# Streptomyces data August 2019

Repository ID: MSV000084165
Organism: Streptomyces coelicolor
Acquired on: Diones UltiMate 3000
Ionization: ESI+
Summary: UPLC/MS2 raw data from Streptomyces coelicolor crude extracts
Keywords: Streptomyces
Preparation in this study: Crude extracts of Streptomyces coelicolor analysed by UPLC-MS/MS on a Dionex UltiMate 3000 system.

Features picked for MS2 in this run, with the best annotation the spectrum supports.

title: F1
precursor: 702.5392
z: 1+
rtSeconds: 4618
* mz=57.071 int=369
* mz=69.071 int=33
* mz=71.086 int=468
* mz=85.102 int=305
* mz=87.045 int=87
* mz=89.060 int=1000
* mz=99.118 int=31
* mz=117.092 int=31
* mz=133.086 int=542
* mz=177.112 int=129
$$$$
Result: Likely formula C35H72O12 ([M+NH4]+, ion C35H76NO12+). Likely class: Organooxygen compounds. (p = 0.95).
Candidates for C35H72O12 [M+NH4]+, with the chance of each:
  CCCCCCCCCCCCCOCCOCCOCCOCCOCCOCCOCCOCCOCCOCCOCCO: 30%
  CC(C)CCCCCCCCCCOCCOCCOCCOCCOCCOCCOCCOCCOCCOCCOCCO: 8%
  none of these: 62%
Peak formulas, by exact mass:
  57.071: C4H9+
  71.086: C5H11+
  85.102: C6H13+
  87.045: C4H7O2+
  89.060: C4H9O2+
  133.086: C6H13O3+

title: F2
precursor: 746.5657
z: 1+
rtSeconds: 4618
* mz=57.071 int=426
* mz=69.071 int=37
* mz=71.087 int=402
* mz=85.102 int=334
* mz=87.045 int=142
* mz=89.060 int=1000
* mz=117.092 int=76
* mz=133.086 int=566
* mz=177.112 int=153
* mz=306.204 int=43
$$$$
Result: Likely formula C37H76O13 ([M+NH4]+, ion C37H80NO13+). Likely class: Organooxygen compounds. (p = 0.97).
Candidates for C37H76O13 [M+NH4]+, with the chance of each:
  CCCCCCCCCCCCCOCCOCCOCCOCCOCCOCCOCCOCCOCCOCCOCCOCCO: 30%
  CC(C)CCCCCCCCCCOCCOCCOCCOCCOCCOCCOCCOCCOCCOCCOCCOCCO: 6%
  none of these: 64%
Peak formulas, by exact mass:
  57.071: C4H9+
  71.087: C5H11+
  85.102: C6H13+
  87.045: C4H7O2+
  89.060: C4H9O2+
  117.092: C6H13O2+
  133.086: C6H13O3+
  177.112: C8H17O4+

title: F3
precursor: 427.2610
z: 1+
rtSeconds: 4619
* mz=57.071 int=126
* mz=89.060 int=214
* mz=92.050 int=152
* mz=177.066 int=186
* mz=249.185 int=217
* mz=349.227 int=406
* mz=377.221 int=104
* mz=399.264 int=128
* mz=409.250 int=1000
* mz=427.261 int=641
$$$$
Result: Tentative composition C25H35N2O4+. (p = 0.86).
Peak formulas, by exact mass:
  57.071: C4H9+
  92.050: C6H6N+
  349.227: C20H31NO4+•
  409.250: C25H33N2O3+
  427.261: C25H35N2O4+ (precursor)

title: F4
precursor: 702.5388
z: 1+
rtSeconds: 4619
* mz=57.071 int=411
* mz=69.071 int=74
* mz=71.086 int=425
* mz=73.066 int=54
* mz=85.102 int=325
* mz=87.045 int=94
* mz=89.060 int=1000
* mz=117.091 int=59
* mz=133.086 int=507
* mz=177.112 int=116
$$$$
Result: Likely formula C35H72O12 ([M+NH4]+, ion C35H76NO12+). Likely class: Organooxygen compounds. (p = 0.96).
Candidates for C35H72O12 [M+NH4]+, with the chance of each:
  CCCCCCCCCCCCCOCCOCCOCCOCCOCCOCCOCCOCCOCCOCCOCCO: 30%
  CC(C)CCCCCCCCCCOCCOCCOCCOCCOCCOCCOCCOCCOCCOCCOCCO: 8%
  none of these: 62%
Peak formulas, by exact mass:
  57.071: C4H9+
  69.071: C5H9+
  71.086: C5H11+
  73.066: C4H9O+
  85.102: C6H13+
  87.045: C4H7O2+
  89.060: C4H9O2+
  117.091: C6H13O2+
  133.086: C6H13O3+
  177.112: C8H17O4+

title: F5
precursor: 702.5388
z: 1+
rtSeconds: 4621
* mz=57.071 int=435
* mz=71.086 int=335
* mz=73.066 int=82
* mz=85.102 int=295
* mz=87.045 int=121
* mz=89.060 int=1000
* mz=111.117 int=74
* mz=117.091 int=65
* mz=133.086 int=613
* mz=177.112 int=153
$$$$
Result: Likely formula C35H72O12 ([M+NH4]+, ion C35H76NO12+). Likely class: Organooxygen compounds. (p = 0.96).
Candidates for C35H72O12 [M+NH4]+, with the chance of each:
  CCCCCCCCCCCCCOCCOCCOCCOCCOCCOCCOCCOCCOCCOCCOCCO: 30%
  CC(C)CCCCCCCCCCOCCOCCOCCOCCOCCOCCOCCOCCOCCOCCOCCO: 8%
  none of these: 62%
Peak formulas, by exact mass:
  57.071: C4H9+
  71.086: C5H11+
  73.066: C4H9O+
  85.102: C6H13+
  87.045: C4H7O2+
  89.060: C4H9O2+
  111.117: C8H15+
  117.091: C6H13O2+
  133.086: C6H13O3+

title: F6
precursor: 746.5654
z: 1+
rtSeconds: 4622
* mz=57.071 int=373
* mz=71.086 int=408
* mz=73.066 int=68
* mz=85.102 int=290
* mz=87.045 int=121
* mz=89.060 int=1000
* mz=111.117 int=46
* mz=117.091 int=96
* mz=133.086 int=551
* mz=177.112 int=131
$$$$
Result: Likely formula C37H76O13 ([M+NH4]+, ion C37H80NO13+). Likely class: Organooxygen compounds. (p = 0.98).
Candidates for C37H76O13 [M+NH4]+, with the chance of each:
  CCCCCCCCCCCCCOCCOCCOCCOCCOCCOCCOCCOCCOCCOCCOCCOCCO: 30%
  CC(C)CCCCCCCCCCOCCOCCOCCOCCOCCOCCOCCOCCOCCOCCOCCOCCO: 6%
  none of these: 64%
Peak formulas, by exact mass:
  57.071: C4H9+
  71.086: C5H11+
  73.066: C4H9O+
  85.102: C6H13+
  87.045: C4H7O2+
  89.060: C4H9O2+
  111.117: C8H15+
  117.091: C6H13O2+
  133.086: C6H13O3+
  177.112: C8H17O4+

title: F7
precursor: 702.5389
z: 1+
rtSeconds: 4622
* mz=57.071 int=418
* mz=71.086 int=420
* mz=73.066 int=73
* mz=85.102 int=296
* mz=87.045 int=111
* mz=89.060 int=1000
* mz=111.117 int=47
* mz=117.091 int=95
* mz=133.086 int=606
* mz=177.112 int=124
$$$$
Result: Likely formula C35H72O12 ([M+NH4]+, ion C35H76NO12+). Likely class: Organooxygen compounds. (p = 0.96).
Candidates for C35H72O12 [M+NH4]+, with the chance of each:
  CCCCCCCCCCCCCOCCOCCOCCOCCOCCOCCOCCOCCOCCOCCOCCO: 30%
  CC(C)CCCCCCCCCCOCCOCCOCCOCCOCCOCCOCCOCCOCCOCCOCCO: 8%
  none of these: 62%
Peak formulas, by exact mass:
  57.071: C4H9+
  71.086: C5H11+
  73.066: C4H9O+
  85.102: C6H13+
  87.045: C4H7O2+
  89.060: C4H9O2+
  111.117: C8H15+
  117.091: C6H13O2+
  133.086: C6H13O3+
  177.112: C8H17O4+

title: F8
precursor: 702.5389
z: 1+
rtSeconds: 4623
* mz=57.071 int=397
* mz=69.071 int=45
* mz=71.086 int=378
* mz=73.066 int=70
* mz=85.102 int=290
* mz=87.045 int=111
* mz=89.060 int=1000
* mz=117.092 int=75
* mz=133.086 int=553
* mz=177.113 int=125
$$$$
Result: Likely formula C35H72O12 ([M+NH4]+, ion C35H76NO12+). (p = 0.96).
Candidates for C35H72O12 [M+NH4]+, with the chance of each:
  CCCCCCCCCCCCCOCCOCCOCCOCCOCCOCCOCCOCCOCCOCCOCCO: 30%
  CC(C)CCCCCCCCCCOCCOCCOCCOCCOCCOCCOCCOCCOCCOCCOCCO: 8%
  none of these: 62%
Peak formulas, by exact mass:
  57.071: C4H9+
  69.071: C5H9+
  71.086: C5H11+
  73.066: C4H9O+
  85.102: C6H13+
  87.045: C4H7O2+
  89.060: C4H9O2+
  117.092: C6H13O2+
  133.086: C6H13O3+
  177.113: C8H17O4+

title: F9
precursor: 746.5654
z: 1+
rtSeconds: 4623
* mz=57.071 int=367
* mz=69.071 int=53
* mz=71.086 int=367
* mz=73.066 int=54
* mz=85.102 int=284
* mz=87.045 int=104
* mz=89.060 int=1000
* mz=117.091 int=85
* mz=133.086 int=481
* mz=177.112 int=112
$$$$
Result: Likely formula C37H76O13 ([M+NH4]+, ion C37H80NO13+). Likely class: Organooxygen compounds. (p = 0.98).
Candidates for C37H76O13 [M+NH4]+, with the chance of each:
  CCCCCCCCCCCCCOCCOCCOCCOCCOCCOCCOCCOCCOCCOCCOCCOCCO: 30%
  CC(C)CCCCCCCCCCOCCOCCOCCOCCOCCOCCOCCOCCOCCOCCOCCOCCO: 6%
  none of these: 64%
Peak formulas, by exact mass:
  57.071: C4H9+
  69.071: C5H9+
  71.086: C5H11+
  73.066: C4H9O+
  85.102: C6H13+
  87.045: C4H7O2+
  89.060: C4H9O2+
  117.091: C6H13O2+
  133.086: C6H13O3+
  177.112: C8H17O4+

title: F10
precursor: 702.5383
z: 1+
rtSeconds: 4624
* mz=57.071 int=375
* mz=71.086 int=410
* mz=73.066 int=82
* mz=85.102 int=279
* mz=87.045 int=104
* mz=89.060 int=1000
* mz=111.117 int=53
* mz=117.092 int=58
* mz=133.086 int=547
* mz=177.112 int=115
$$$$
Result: Likely formula C35H72O12 ([M+NH4]+, ion C35H76NO12+). Likely class: Organooxygen compounds. (p = 0.96).
Candidates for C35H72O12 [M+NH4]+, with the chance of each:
  CCCCCCCCCCCCCOCCOCCOCCOCCOCCOCCOCCOCCOCCOCCOCCO: 30%
  CC(C)CCCCCCCCCCOCCOCCOCCOCCOCCOCCOCCOCCOCCOCCOCCO: 8%
  none of these: 62%
Peak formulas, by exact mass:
  57.071: C4H9+
  71.086: C5H11+
  73.066: C4H9O+
  85.102: C6H13+
  87.045: C4H7O2+
  89.060: C4H9O2+
  111.117: C8H15+
  117.092: C6H13O2+
  133.086: C6H13O3+

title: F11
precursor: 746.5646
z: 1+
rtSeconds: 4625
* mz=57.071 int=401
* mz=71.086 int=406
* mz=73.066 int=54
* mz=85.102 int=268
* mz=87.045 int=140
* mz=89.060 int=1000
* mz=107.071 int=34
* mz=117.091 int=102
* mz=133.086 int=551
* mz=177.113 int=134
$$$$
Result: Likely formula C37H76O13 ([M+NH4]+, ion C37H80NO13+). Likely class: Organooxygen compounds. (p = 0.98).
Candidates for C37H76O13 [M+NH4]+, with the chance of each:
  CCCCCCCCCCCCCOCCOCCOCCOCCOCCOCCOCCOCCOCCOCCOCCOCCO: 30%
  CC(C)CCCCCCCCCCOCCOCCOCCOCCOCCOCCOCCOCCOCCOCCOCCOCCO: 6%
  none of these: 64%
Peak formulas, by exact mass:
  57.071: C4H9+
  71.086: C5H11+
  73.066: C4H9O+
  85.102: C6H13+
  87.045: C4H7O2+
  89.060: C4H9O2+
  117.091: C6H13O2+
  133.086: C6H13O3+
  177.113: C8H17O4+

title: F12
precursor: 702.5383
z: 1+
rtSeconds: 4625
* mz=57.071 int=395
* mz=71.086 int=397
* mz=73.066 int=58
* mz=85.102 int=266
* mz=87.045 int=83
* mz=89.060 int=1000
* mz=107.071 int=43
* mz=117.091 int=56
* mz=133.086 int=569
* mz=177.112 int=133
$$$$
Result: Likely formula C35H72O12 ([M+NH4]+, ion C35H76NO12+). (p = 0.96).
Candidates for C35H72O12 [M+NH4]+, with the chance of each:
  CCCCCCCCCCCCCOCCOCCOCCOCCOCCOCCOCCOCCOCCOCCOCCO: 30%
  CC(C)CCCCCCCCCCOCCOCCOCCOCCOCCOCCOCCOCCOCCOCCOCCO: 8%
  none of these: 62%
Peak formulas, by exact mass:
  57.071: C4H9+
  71.086: C5H11+
  73.066: C4H9O+
  85.102: C6H13+
  87.045: C4H7O2+
  89.060: C4H9O2+
  107.071: C4H11O3+
  117.091: C6H13O2+
  133.086: C6H13O3+

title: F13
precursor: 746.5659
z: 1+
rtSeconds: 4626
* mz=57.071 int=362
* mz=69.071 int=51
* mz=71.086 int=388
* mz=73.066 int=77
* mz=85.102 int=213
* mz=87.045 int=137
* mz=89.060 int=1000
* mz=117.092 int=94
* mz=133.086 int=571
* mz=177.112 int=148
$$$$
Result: Likely formula C37H76O13 ([M+NH4]+, ion C37H80NO13+). Likely class: Organooxygen compounds. (p = 0.98).
Candidates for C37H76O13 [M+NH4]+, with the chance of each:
  CCCCCCCCCCCCCOCCOCCOCCOCCOCCOCCOCCOCCOCCOCCOCCOCCO: 30%
  CC(C)CCCCCCCCCCOCCOCCOCCOCCOCCOCCOCCOCCOCCOCCOCCOCCO: 6%
  none of these: 64%
Peak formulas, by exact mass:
  57.071: C4H9+
  69.071: C5H9+
  71.086: C5H11+
  73.066: C4H9O+
  85.102: C6H13+
  87.045: C4H7O2+
  89.060: C4H9O2+
  117.092: C6H13O2+
  133.086: C6H13O3+

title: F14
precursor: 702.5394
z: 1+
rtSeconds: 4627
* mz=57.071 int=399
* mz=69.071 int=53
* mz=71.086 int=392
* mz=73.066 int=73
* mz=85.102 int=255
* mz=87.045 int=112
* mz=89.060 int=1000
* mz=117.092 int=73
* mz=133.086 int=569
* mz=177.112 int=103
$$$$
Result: Likely formula C35H72O12 ([M+NH4]+, ion C35H76NO12+). Likely class: Organooxygen compounds. (p = 0.96).
Candidates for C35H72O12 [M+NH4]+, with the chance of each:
  CCCCCCCCCCCCCOCCOCCOCCOCCOCCOCCOCCOCCOCCOCCOCCO: 30%
  CC(C)CCCCCCCCCCOCCOCCOCCOCCOCCOCCOCCOCCOCCOCCOCCO: 8%
  none of these: 62%
Peak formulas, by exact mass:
  57.071: C4H9+
  69.071: C5H9+
  71.086: C5H11+
  73.066: C4H9O+
  85.102: C6H13+
  87.045: C4H7O2+
  89.060: C4H9O2+
  117.092: C6H13O2+
  133.086: C6H13O3+

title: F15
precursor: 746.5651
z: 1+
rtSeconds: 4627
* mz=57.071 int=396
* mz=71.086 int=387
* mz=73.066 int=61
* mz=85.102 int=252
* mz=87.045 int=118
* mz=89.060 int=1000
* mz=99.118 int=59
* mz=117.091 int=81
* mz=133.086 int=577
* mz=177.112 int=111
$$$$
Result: Likely formula C37H76O13 ([M+NH4]+, ion C37H80NO13+). (p = 0.98).
Candidates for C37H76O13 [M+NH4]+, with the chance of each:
  CCCCCCCCCCCCCOCCOCCOCCOCCOCCOCCOCCOCCOCCOCCOCCOCCO: 30%
  CC(C)CCCCCCCCCCOCCOCCOCCOCCOCCOCCOCCOCCOCCOCCOCCOCCO: 6%
  none of these: 64%
Peak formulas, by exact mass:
  57.071: C4H9+
  71.086: C5H11+
  73.066: C4H9O+
  85.102: C6H13+
  87.045: C4H7O2+
  89.060: C4H9O2+
  99.118: C7H15+
  117.091: C6H13O2+
  133.086: C6H13O3+

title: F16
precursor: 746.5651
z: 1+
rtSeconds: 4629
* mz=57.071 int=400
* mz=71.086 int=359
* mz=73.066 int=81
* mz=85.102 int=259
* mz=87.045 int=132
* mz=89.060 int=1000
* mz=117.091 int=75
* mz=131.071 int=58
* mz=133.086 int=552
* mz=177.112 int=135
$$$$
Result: Likely formula C37H76O13 ([M+NH4]+, ion C37H80NO13+). (p = 0.98).
Candidates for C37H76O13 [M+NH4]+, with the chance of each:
  CCCCCCCCCCCCCOCCOCCOCCOCCOCCOCCOCCOCCOCCOCCOCCOCCO: 30%
  CC(C)CCCCCCCCCCOCCOCCOCCOCCOCCOCCOCCOCCOCCOCCOCCOCCO: 6%
  none of these: 64%
Peak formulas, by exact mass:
  57.071: C4H9+
  71.086: C5H11+
  73.066: C4H9O+
  85.102: C6H13+
  87.045: C4H7O2+
  89.060: C4H9O2+
  117.091: C6H13O2+
  131.071: C6H11O3+
  133.086: C6H13O3+
  177.112: C8H17O4+

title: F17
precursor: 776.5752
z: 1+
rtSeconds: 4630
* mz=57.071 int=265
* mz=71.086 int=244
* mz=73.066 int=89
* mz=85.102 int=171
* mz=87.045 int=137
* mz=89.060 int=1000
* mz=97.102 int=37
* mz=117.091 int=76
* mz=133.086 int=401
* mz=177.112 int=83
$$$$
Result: Likely formula C38H78O14 ([M+NH4]+, ion C38H82NO14+). Likely class: Organooxygen compounds. (p = 0.93).
Candidates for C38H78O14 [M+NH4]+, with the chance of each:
  CCCCCCCCCCCCOCCOCCOCCOCCOCCOCCOCCOCCOCCOCCOCCOCCOCCO: 47%
  none of these: 53%
Peak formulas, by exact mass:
  57.071: C4H9+
  71.086: C5H11+
  73.066: C4H9O+
  85.102: C6H13+
  87.045: C4H7O2+
  89.060: C4H9O2+
  117.091: C6H13O2+
  133.086: C6H13O3+
  177.112: C8H17O4+

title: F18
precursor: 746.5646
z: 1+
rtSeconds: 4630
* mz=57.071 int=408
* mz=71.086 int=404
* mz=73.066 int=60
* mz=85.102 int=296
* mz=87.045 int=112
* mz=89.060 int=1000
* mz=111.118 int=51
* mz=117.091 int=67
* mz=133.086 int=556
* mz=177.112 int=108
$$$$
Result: Likely formula C37H76O13 ([M+NH4]+, ion C37H80NO13+). Likely class: Organooxygen compounds. (p = 0.98).
Candidates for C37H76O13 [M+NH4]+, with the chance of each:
  CCCCCCCCCCCCCOCCOCCOCCOCCOCCOCCOCCOCCOCCOCCOCCOCCO: 30%
  CC(C)CCCCCCCCCCOCCOCCOCCOCCOCCOCCOCCOCCOCCOCCOCCOCCO: 6%
  none of these: 64%
Peak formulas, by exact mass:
  57.071: C4H9+
  71.086: C5H11+
  73.066: C4H9O+
  85.102: C6H13+
  87.045: C4H7O2+
  89.060: C4H9O2+
  111.118: C8H15+
  117.091: C6H13O2+
  133.086: C6H13O3+
  177.112: C8H17O4+

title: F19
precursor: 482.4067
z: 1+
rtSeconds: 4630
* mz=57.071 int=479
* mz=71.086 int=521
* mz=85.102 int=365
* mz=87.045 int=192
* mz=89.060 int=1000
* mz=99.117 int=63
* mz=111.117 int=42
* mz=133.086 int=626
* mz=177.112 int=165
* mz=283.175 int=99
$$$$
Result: Likely formula C25H52O7 ([M+NH4]+, ion C25H56NO7+). Likely class: Organooxygen compounds. (p = 0.99).
Candidates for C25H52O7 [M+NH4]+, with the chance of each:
  CCCCCCCCCCCCCOCCOCCOCCOCCOCCOCCO: 30%
  CC(C)CCCCCCCCCCOCCOCCOCCOCCOCCOCCO: 11%
  none of these: 59%
Peak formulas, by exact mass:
  57.071: C4H9+
  71.086: C5H11+
  85.102: C6H13+
  87.045: C4H7O2+
  99.117: C7H15+
  111.117: C8H15+

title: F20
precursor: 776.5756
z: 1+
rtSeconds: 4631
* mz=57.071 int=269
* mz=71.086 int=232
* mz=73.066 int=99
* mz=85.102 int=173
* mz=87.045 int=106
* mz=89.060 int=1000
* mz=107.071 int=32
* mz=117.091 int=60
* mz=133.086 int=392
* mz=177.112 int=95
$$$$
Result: Likely formula C38H78O14 ([M+NH4]+, ion C38H82NO14+). Likely class: Organooxygen compounds. (p = 0.93).
Candidates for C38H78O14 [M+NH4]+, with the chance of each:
  CCCCCCCCCCCCOCCOCCOCCOCCOCCOCCOCCOCCOCCOCCOCCOCCOCCO: 47%
  none of these: 53%
Peak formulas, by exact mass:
  57.071: C4H9+
  71.086: C5H11+
  73.066: C4H9O+
  85.102: C6H13+
  87.045: C4H7O2+
  89.060: C4H9O2+
  117.091: C6H13O2+
  133.086: C6H13O3+
  177.112: C8H17O4+

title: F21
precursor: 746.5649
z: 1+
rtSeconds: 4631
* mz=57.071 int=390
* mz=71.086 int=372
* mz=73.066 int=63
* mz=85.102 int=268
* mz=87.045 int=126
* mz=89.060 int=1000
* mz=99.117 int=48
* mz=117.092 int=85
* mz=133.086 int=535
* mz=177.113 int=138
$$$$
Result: Likely formula C37H76O13 ([M+NH4]+, ion C37H80NO13+). Likely class: Organooxygen compounds. (p = 0.98).
Candidates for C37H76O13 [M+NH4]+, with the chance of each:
  CCCCCCCCCCCCCOCCOCCOCCOCCOCCOCCOCCOCCOCCOCCOCCOCCO: 30%
  CC(C)CCCCCCCCCCOCCOCCOCCOCCOCCOCCOCCOCCOCCOCCOCCOCCO: 6%
  none of these: 64%
Peak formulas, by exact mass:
  57.071: C4H9+
  71.086: C5H11+
  73.066: C4H9O+
  85.102: C6H13+
  87.045: C4H7O2+
  89.060: C4H9O2+
  99.117: C7H15+
  117.092: C6H13O2+
  133.086: C6H13O3+
  177.113: C8H17O4+

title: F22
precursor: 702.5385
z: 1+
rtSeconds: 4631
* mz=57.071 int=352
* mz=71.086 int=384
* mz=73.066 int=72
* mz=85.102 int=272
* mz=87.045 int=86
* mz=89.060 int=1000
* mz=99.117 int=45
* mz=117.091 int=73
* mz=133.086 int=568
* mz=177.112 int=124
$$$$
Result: Likely formula C35H72O12 ([M+NH4]+, ion C35H76NO12+). Likely class: Organooxygen compounds. (p = 0.96).
Candidates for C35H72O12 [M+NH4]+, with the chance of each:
  CCCCCCCCCCCCCOCCOCCOCCOCCOCCOCCOCCOCCOCCOCCOCCO: 30%
  CC(C)CCCCCCCCCCOCCOCCOCCOCCOCCOCCOCCOCCOCCOCCOCCO: 8%
  none of these: 62%
Peak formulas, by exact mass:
  57.071: C4H9+
  71.086: C5H11+
  73.066: C4H9O+
  85.102: C6H13+
  87.045: C4H7O2+
  89.060: C4H9O2+
  99.117: C7H15+
  117.091: C6H13O2+
  133.086: C6H13O3+
  177.112: C8H17O4+

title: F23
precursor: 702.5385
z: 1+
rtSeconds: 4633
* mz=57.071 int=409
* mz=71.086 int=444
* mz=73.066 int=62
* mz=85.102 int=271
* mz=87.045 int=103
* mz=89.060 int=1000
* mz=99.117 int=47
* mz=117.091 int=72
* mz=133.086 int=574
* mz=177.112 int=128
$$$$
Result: Likely formula C35H72O12 ([M+NH4]+, ion C35H76NO12+). Likely class: Organooxygen compounds. (p = 0.96).
Candidates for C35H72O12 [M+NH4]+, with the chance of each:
  CCCCCCCCCCCCCOCCOCCOCCOCCOCCOCCOCCOCCOCCOCCOCCO: 30%
  CC(C)CCCCCCCCCCOCCOCCOCCOCCOCCOCCOCCOCCOCCOCCOCCO: 8%
  none of these: 62%
Peak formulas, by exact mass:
  57.071: C4H9+
  71.086: C5H11+
  73.066: C4H9O+
  85.102: C6H13+
  87.045: C4H7O2+
  89.060: C4H9O2+
  99.117: C7H15+
  117.091: C6H13O2+
  133.086: C6H13O3+

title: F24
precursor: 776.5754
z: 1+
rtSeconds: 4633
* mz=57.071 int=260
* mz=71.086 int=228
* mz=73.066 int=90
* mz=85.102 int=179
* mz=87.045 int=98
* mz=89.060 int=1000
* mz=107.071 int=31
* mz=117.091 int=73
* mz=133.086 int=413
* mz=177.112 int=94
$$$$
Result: Likely formula C38H78O14 ([M+NH4]+, ion C38H82NO14+). Likely class: Organooxygen compounds. (p = 0.93).
Candidates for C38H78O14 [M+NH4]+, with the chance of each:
  CCCCCCCCCCCCOCCOCCOCCOCCOCCOCCOCCOCCOCCOCCOCCOCCOCCO: 47%
  none of these: 53%
Peak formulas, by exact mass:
  57.071: C4H9+
  71.086: C5H11+
  73.066: C4H9O+
  85.102: C6H13+
  87.045: C4H7O2+
  89.060: C4H9O2+
  117.091: C6H13O2+
  133.086: C6H13O3+

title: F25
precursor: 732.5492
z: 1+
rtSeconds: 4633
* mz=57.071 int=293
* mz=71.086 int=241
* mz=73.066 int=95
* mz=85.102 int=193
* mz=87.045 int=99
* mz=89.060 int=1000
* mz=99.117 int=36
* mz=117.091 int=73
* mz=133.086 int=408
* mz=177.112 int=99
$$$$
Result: Likely formula C36H74O13 ([M+NH4]+, ion C36H78NO13+). Likely class: Organooxygen compounds. (p = 0.91).
Candidates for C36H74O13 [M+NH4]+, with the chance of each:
  CCCCCCCCCCCCOCCOCCOCCOCCOCCOCCOCCOCCOCCOCCOCCOCCO: 46%
  none of these: 54%
Peak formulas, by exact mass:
  57.071: C4H9+
  71.086: C5H11+
  73.066: C4H9O+
  85.102: C6H13+
  87.045: C4H7O2+
  89.060: C4H9O2+
  117.091: C6H13O2+
  133.086: C6H13O3+

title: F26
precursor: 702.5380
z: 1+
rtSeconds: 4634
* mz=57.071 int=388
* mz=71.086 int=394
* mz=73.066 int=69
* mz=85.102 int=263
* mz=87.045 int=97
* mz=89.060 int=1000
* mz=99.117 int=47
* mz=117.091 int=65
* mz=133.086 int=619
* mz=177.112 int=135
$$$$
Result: Likely formula C35H72O12 ([M+NH4]+, ion C35H76NO12+). Likely class: Organooxygen compounds. (p = 0.96).
Candidates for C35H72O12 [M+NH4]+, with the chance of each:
  CCCCCCCCCCCCCOCCOCCOCCOCCOCCOCCOCCOCCOCCOCCOCCO: 30%
  CC(C)CCCCCCCCCCOCCOCCOCCOCCOCCOCCOCCOCCOCCOCCOCCO: 8%
  none of these: 62%
Peak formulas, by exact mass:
  57.071: C4H9+
  71.086: C5H11+
  73.066: C4H9O+
  85.102: C6H13+
  87.045: C4H7O2+
  89.060: C4H9O2+
  99.117: C7H15+
  117.091: C6H13O2+
  133.086: C6H13O3+
  177.112: C8H17O4+

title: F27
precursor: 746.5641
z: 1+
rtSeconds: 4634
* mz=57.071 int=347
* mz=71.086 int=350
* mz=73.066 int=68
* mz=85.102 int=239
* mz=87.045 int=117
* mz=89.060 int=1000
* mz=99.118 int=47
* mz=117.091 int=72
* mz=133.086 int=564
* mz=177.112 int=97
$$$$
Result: Likely formula C37H76O13 ([M+NH4]+, ion C37H80NO13+). Likely class: Organooxygen compounds. (p = 0.98).
Candidates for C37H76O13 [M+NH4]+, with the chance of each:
  CCCCCCCCCCCCCOCCOCCOCCOCCOCCOCCOCCOCCOCCOCCOCCOCCO: 30%
  CC(C)CCCCCCCCCCOCCOCCOCCOCCOCCOCCOCCOCCOCCOCCOCCOCCO: 6%
  none of these: 64%
Peak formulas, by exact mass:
  57.071: C4H9+
  71.086: C5H11+
  73.066: C4H9O+
  85.102: C6H13+
  87.045: C4H7O2+
  89.060: C4H9O2+
  99.118: C7H15+
  117.091: C6H13O2+
  133.086: C6H13O3+
  177.112: C8H17O4+

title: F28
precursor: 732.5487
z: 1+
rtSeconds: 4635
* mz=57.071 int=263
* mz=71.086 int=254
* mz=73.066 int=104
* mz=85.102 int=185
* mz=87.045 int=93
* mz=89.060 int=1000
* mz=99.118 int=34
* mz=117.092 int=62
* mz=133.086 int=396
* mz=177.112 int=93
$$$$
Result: Likely formula C36H74O13 ([M+NH4]+, ion C36H78NO13+). Likely class: Organooxygen compounds. (p = 0.91).
Candidates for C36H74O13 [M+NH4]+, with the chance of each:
  CCCCCCCCCCCCOCCOCCOCCOCCOCCOCCOCCOCCOCCOCCOCCOCCO: 46%
  none of these: 54%
Peak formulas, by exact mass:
  57.071: C4H9+
  71.086: C5H11+
  73.066: C4H9O+
  85.102: C6H13+
  87.045: C4H7O2+
  89.060: C4H9O2+
  117.092: C6H13O2+
  133.086: C6H13O3+

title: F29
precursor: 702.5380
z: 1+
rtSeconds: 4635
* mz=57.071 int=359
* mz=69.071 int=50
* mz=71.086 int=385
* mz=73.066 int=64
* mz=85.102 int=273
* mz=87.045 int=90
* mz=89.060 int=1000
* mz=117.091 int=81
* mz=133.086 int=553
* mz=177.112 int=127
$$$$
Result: Likely formula C35H72O12 ([M+NH4]+, ion C35H76NO12+). Likely class: Organooxygen compounds. (p = 0.96).
Candidates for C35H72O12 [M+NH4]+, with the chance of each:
  CCCCCCCCCCCCCOCCOCCOCCOCCOCCOCCOCCOCCOCCOCCOCCO: 30%
  CC(C)CCCCCCCCCCOCCOCCOCCOCCOCCOCCOCCOCCOCCOCCOCCO: 8%
  none of these: 62%
Peak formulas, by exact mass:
  57.071: C4H9+
  69.071: C5H9+
  71.086: C5H11+
  73.066: C4H9O+
  85.102: C6H13+
  87.045: C4H7O2+
  89.060: C4H9O2+
  117.091: C6H13O2+
  133.086: C6H13O3+

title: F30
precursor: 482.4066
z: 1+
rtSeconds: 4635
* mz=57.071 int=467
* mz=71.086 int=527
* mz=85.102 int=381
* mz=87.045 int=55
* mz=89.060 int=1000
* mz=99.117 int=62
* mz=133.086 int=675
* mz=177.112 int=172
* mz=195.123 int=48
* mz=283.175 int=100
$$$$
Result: Likely formula C25H52O7 ([M+NH4]+, ion C25H56NO7+). Likely class: Organooxygen compounds. (p = 0.99).
Candidates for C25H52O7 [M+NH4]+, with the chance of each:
  CCCCCCCCCCCCCOCCOCCOCCOCCOCCOCCO: 30%
  CC(C)CCCCCCCCCCOCCOCCOCCOCCOCCOCCO: 11%
  none of these: 59%
Peak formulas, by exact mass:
  57.071: C4H9+
  71.086: C5H11+
  85.102: C6H13+
  87.045: C4H7O2+
  99.117: C7H15+
  195.123: C8H19O5+

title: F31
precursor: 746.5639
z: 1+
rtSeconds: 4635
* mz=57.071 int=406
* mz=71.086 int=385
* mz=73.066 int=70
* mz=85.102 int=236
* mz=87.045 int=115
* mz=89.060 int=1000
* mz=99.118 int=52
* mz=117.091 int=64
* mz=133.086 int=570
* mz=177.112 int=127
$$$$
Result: Likely formula C37H76O13 ([M+NH4]+, ion C37H80NO13+). (p = 0.98).
Candidates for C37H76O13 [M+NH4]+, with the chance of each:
  CCCCCCCCCCCCCOCCOCCOCCOCCOCCOCCOCCOCCOCCOCCOCCOCCO: 30%
  CC(C)CCCCCCCCCCOCCOCCOCCOCCOCCOCCOCCOCCOCCOCCOCCOCCO: 6%
  none of these: 64%
Peak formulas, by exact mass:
  57.071: C4H9+
  71.086: C5H11+
  73.066: C4H9O+
  85.102: C6H13+
  87.045: C4H7O2+
  89.060: C4H9O2+
  99.118: C7H15+
  117.091: C6H13O2+
  133.086: C6H13O3+

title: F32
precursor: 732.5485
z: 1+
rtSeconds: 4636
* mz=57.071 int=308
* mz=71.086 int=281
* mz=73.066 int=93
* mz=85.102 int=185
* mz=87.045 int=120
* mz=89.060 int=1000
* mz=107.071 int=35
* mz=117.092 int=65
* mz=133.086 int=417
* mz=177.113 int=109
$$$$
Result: Likely formula C36H74O13 ([M+NH4]+, ion C36H78NO13+). Likely class: Organooxygen compounds. (p = 0.91).
Candidates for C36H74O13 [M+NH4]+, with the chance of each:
  CCCCCCCCCCCCOCCOCCOCCOCCOCCOCCOCCOCCOCCOCCOCCOCCO: 46%
  none of these: 54%
Peak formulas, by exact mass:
  57.071: C4H9+
  71.086: C5H11+
  73.066: C4H9O+
  85.102: C6H13+
  87.045: C4H7O2+
  89.060: C4H9O2+
  117.092: C6H13O2+
  133.086: C6H13O3+
  177.113: C8H17O4+

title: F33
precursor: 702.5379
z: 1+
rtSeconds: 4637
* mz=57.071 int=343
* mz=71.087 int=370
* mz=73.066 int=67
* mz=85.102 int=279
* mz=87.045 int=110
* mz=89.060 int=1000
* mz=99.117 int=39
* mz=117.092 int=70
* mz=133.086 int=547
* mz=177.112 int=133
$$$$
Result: Likely formula C35H72O12 ([M+NH4]+, ion C35H76NO12+). Likely class: Organooxygen compounds. (p = 0.96).
Candidates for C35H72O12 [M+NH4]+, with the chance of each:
  CCCCCCCCCCCCCOCCOCCOCCOCCOCCOCCOCCOCCOCCOCCOCCO: 30%
  CC(C)CCCCCCCCCCOCCOCCOCCOCCOCCOCCOCCOCCOCCOCCOCCO: 8%
  none of these: 62%
Peak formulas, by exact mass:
  57.071: C4H9+
  71.087: C5H11+
  73.066: C4H9O+
  85.102: C6H13+
  87.045: C4H7O2+
  89.060: C4H9O2+
  117.092: C6H13O2+
  133.086: C6H13O3+

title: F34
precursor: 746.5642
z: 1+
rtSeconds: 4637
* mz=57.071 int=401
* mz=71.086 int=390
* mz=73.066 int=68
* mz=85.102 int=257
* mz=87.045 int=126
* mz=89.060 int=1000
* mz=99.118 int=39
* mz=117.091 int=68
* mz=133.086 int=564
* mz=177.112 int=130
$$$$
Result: Likely formula C37H76O13 ([M+NH4]+, ion C37H80NO13+). (p = 0.98).
Candidates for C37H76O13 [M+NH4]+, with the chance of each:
  CCCCCCCCCCCCCOCCOCCOCCOCCOCCOCCOCCOCCOCCOCCOCCOCCO: 30%
  CC(C)CCCCCCCCCCOCCOCCOCCOCCOCCOCCOCCOCCOCCOCCOCCOCCO: 6%
  none of these: 64%
Peak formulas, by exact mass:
  57.071: C4H9+
  71.086: C5H11+
  73.066: C4H9O+
  85.102: C6H13+
  87.045: C4H7O2+
  89.060: C4H9O2+
  117.091: C6H13O2+
  133.086: C6H13O3+

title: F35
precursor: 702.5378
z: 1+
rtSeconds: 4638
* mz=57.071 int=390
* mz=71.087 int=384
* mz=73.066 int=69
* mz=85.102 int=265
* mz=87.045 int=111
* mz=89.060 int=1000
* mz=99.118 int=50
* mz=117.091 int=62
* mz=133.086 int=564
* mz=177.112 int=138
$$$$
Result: Likely formula C35H72O12 ([M+NH4]+, ion C35H76NO12+). Likely class: Organooxygen compounds. (p = 0.96).
Candidates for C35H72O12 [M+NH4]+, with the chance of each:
  CCCCCCCCCCCCCOCCOCCOCCOCCOCCOCCOCCOCCOCCOCCOCCO: 30%
  CC(C)CCCCCCCCCCOCCOCCOCCOCCOCCOCCOCCOCCOCCOCCOCCO: 8%
  none of these: 62%
Peak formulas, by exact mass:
  57.071: C4H9+
  71.087: C5H11+
  73.066: C4H9O+
  85.102: C6H13+
  87.045: C4H7O2+
  89.060: C4H9O2+
  99.118: C7H15+
  117.091: C6H13O2+
  133.086: C6H13O3+
  177.112: C8H17O4+

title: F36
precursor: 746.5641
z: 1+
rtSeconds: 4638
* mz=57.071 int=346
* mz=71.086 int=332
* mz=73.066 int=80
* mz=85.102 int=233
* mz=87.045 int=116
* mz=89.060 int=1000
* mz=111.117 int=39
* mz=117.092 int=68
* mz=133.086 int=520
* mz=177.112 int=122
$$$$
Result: Likely formula C37H76O13 ([M+NH4]+, ion C37H80NO13+). (p = 0.98).
Candidates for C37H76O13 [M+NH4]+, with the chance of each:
  CCCCCCCCCCCCCOCCOCCOCCOCCOCCOCCOCCOCCOCCOCCOCCOCCO: 30%
  CC(C)CCCCCCCCCCOCCOCCOCCOCCOCCOCCOCCOCCOCCOCCOCCOCCO: 6%
  none of these: 64%
Peak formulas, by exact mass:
  57.071: C4H9+
  71.086: C5H11+
  73.066: C4H9O+
  85.102: C6H13+
  87.045: C4H7O2+
  89.060: C4H9O2+
  117.092: C6H13O2+
  133.086: C6H13O3+
  177.112: C8H17O4+

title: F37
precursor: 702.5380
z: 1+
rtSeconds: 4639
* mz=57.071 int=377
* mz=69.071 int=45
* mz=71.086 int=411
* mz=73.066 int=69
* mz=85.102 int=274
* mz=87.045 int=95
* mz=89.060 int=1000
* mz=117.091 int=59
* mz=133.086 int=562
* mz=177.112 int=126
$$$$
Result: Likely formula C35H72O12 ([M+NH4]+, ion C35H76NO12+). (p = 0.96).
Candidates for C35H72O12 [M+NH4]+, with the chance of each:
  CCCCCCCCCCCCCOCCOCCOCCOCCOCCOCCOCCOCCOCCOCCOCCO: 30%
  CC(C)CCCCCCCCCCOCCOCCOCCOCCOCCOCCOCCOCCOCCOCCOCCO: 8%
  none of these: 62%
Peak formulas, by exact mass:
  57.071: C4H9+
  69.071: C5H9+
  71.086: C5H11+
  73.066: C4H9O+
  85.102: C6H13+
  87.045: C4H7O2+
  89.060: C4H9O2+
  117.091: C6H13O2+
  133.086: C6H13O3+
  177.112: C8H17O4+

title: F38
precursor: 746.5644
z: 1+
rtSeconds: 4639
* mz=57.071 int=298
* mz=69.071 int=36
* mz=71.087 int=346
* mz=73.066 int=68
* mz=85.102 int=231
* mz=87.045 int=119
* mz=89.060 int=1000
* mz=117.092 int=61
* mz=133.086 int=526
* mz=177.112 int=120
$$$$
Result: Likely formula C37H76O13 ([M+NH4]+, ion C37H80NO13+). Likely class: Organooxygen compounds. (p = 0.98).
Candidates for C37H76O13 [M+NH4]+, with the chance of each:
  CCCCCCCCCCCCCOCCOCCOCCOCCOCCOCCOCCOCCOCCOCCOCCOCCO: 30%
  CC(C)CCCCCCCCCCOCCOCCOCCOCCOCCOCCOCCOCCOCCOCCOCCOCCO: 6%
  none of these: 64%
Peak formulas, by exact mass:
  57.071: C4H9+
  71.087: C5H11+
  73.066: C4H9O+
  85.102: C6H13+
  87.045: C4H7O2+
  89.060: C4H9O2+
  117.092: C6H13O2+
  133.086: C6H13O3+
  177.112: C8H17O4+
